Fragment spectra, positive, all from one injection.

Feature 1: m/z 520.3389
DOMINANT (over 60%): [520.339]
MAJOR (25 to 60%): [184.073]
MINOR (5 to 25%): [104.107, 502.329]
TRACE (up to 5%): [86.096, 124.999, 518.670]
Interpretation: Lipid: LPC 18:2 (C26H50NO7P, [M+H]+). Retention 1.5 min.

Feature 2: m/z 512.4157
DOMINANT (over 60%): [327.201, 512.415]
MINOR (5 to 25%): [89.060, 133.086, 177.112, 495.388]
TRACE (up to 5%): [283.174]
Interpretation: Assigned ions: 495.388 C26H55O8+, 327.201 C14H31O8+, 133.086 C6H13O3+. Likely formula C26H54O8 ([M+NH4]+, ion C26H58NO8+). Likely class: Organooxygen compounds. Retention 1.7 min.
Candidates for C26H54O8 [M+NH4]+, with the chance of each: Dodecylheptaglycol, CCCCCCCCCCCCOCCOCCOCCOCCOCCOCCOCCO (18%); CCCCCCCCCCC(C)OCCOCCOCCOCCOCCOCCOCCO (in silico) (7%); CCCCCCCC(CCCC)OCCOCCOCCOCCOCCOCCOCCO (6%); something else (69%)

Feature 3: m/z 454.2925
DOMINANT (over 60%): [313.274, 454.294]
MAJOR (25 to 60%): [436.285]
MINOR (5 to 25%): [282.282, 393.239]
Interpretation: Peaks explained: 436.285 C21H43NO6P+, 393.239 C19H38O6P+, 313.274 C19H37O3+. lysophosphatidylethanolamine; LPE 16:0; C21H44NO7P; [M+H]+. Retention 1.7 min.

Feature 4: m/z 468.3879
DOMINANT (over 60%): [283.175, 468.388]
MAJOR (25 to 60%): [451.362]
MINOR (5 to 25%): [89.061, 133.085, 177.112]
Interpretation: Likely formula C24H50O7 ([M+NH4]+, ion C24H54NO7+). Likely class: Organooxygen compounds. Retention 1.7 min.
Candidates for C24H50O7 [M+NH4]+, with the chance of each: Hexaethylene glycol monododecyl ether, CCCCCCCCCCCCOCCOCCOCCOCCOCCOCCO (45%); CCCCCCCCCCC(C)OCCOCCOCCOCCOCCOCCO (in silico) (4%); CCCCCCCC(CCCC)OCCOCCOCCOCCOCCOCCO (3%); something else (48%)

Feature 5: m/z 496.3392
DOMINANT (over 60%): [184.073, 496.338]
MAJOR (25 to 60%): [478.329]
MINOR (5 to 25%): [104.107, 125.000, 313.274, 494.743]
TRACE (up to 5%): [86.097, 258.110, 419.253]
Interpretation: Main product ions: 478.329 C24H49NO6P+, 313.274 C19H37O3+, 184.073 C5H15NO4P+, 104.107 C5H14NO+. lysophosphatidylcholine; LPC 16:0; C24H50NO7P; [M+H]+. Retention 1.7 min.

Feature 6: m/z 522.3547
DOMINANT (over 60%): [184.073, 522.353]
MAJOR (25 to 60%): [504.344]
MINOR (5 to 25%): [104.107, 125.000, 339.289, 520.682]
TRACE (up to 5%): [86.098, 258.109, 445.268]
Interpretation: Peaks explained: 504.344 C26H51NO6P+, 184.073 C5H15NO4P+. Fragments are those of a lysophosphatidylcholine. Mass fits LPC 18:1, C26H52NO7P, as [M+H]+. Retention 1.7 min.

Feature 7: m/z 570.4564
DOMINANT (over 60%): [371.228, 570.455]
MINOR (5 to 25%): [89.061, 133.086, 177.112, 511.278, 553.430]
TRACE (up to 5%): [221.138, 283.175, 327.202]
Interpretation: Likely formula C29H60O9 ([M+NH4]+, ion C29H64NO9+). Likely class: Organooxygen compounds. Retention 2.0 min.
Candidates for C29H60O9 [M+NH4]+, with the chance of each: CCCCCCCCCCCC(C)OCCOCCOCCOCCOCCOCCOCCOCCO (23%); CCCCCCCCCCCCCOCCOCCOCCOCCOCCOCCOCCOCCO (6%); CCCCCCC(CCCCCC)OCCOCCOCCOCCOCCOCCOCCOCCO (in silico) (3%); something else (68%)

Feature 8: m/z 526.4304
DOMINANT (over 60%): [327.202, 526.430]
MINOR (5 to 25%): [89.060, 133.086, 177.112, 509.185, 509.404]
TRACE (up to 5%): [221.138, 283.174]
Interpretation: Assigned ions: 509.404 C27H57O8+, 327.202 C14H31O8+, 283.174 C12H27O7+. Likely formula C27H56O8 ([M+NH4]+, ion C27H60NO8+). Likely class: Organooxygen compounds. Retention 2.0 min.

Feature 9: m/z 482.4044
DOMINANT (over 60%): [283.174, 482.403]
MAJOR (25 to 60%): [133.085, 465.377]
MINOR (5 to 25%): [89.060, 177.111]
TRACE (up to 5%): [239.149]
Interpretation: Likely formula C25H52O7 ([M+NH4]+, ion C25H56NO7+). Likely class: Organooxygen compounds. Retention 2.1 min.
Candidates for C25H52O7 [M+NH4]+, with the chance of each: CCCCCCCCCCCCCOCCOCCOCCOCCOCCOCCO (22%); CCCCCCCCCCCC(C)OCCOCCOCCOCCOCCOCCO (in silico) (10%); something else (68%)

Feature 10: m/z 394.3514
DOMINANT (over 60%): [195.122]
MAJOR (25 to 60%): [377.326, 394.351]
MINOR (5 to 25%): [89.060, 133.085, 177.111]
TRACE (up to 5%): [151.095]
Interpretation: Fragment formulas: 377.326 C21H45O5+, 195.122 C8H19O5+. Likely formula C21H44O5 ([M+NH4]+, ion C21H48NO5+). Likely class: Organooxygen compounds. Retention 2.2 min.
Candidates for C21H44O5 [M+NH4]+, with the chance of each: 2-[2-[2-(2-tridecoxyethoxy)ethoxy]ethoxy]ethanol, CCCCCCCCCCCCCOCCOCCOCCOCCO (26%); 2-[2-[2-[2-(11-methyldodecoxy)ethoxy]ethoxy]ethoxy]ethanol, CC(C)CCCCCCCCCCOCCOCCOCCOCCO (3%); something else (71%)

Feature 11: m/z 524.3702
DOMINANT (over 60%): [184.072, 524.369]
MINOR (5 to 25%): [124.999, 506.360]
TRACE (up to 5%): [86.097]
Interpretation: The precursor loses H2O (water) to 506.360. Characteristic ions: 184.072 phosphocholine head group. [M+H]+ of LPC 18:0, C26H54NO7P; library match, given at the level the spectrum supports. Class: lysophosphatidylcholine. Retention 2.2 min.

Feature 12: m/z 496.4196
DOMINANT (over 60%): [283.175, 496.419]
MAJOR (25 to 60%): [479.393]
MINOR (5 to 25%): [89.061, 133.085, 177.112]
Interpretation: Likely formula C26H54O7 ([M+NH4]+, ion C26H58NO7+). Likely class: Organooxygen compounds. Retention 2.5 min.
Candidates for C26H54O7 [M+NH4]+, with the chance of each: 3,6,9,12,15,18-Hexaoxadotriacontan-1-ol, CCCCCCCCCCCCCCOCCOCCOCCOCCOCCOCCO (30%); CCCCCCCCCCCCC(C)OCCOCCOCCOCCOCCOCCO (in silico) (7%); something else (63%)

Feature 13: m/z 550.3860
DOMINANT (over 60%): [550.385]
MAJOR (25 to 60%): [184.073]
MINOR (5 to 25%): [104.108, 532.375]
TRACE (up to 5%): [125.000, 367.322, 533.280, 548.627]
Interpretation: Lipid: LPC 20:1 (C28H56NO7P, [M+H]+). Retention 2.5 min.

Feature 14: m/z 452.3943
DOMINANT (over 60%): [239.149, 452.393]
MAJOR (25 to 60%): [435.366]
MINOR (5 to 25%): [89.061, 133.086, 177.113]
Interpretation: Likely formula C24H50O6 ([M+NH4]+, ion C24H54NO6+). Likely class: Organooxygen compounds. Retention 2.6 min.
Candidates for C24H50O6 [M+NH4]+, with the chance of each: CCCCCCCCCCCCCCOCCOCCOCCOCCOCCO (43%); CCCCCCCCCCCCC(C)OCCOCCOCCOCCOCCO (in silico) (5%); something else (52%)

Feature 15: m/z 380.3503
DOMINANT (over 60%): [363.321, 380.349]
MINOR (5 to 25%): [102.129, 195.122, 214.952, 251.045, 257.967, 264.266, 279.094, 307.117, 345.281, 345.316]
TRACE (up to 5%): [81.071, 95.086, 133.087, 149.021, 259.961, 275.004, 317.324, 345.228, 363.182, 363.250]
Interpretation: Unknown. Retention 2.9 min.

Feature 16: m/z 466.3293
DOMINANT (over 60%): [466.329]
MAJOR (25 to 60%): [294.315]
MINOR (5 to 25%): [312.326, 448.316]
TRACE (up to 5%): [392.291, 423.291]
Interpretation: Likely formula C23H48NO6P ([M+H]+, ion C23H49NO6P+). Likely class: Glycerophospholipids. Retention 2.9 min.

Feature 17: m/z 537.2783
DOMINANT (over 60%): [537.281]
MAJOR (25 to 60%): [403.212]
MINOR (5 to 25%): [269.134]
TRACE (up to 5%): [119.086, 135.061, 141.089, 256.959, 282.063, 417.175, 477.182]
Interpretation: Unknown. Retention 3.1 min.

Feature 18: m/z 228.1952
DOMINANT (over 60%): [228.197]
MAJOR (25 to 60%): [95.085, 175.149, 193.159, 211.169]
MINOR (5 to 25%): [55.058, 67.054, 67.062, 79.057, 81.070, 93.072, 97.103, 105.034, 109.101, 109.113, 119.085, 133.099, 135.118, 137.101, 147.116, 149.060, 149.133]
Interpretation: Ion formula C13H26NO2+; adduct and structure open. Likely class: Fatty Acyls. Retention 3.3 min.

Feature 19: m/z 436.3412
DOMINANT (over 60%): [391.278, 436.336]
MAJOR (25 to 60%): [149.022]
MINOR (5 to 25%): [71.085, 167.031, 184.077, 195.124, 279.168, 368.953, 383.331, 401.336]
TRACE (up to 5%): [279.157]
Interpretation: No annotation. Retention 3.5 min.

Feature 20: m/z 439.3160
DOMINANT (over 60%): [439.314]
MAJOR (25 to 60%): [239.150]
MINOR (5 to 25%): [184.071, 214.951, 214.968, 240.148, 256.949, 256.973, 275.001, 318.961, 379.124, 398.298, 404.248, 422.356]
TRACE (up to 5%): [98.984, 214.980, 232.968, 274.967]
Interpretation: Not annotated. Retention 3.7 min.

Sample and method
Organism: Rattus norvegicus
Study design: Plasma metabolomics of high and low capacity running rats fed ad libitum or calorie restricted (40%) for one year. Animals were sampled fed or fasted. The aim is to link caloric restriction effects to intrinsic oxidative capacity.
Feeding state: Fed
Genotype: high capacity runner
Treatment: caloric restriction 40%
Material: plasma
Method: reversed phase LC-QTOF
Time: 52 weeks of diet
Study: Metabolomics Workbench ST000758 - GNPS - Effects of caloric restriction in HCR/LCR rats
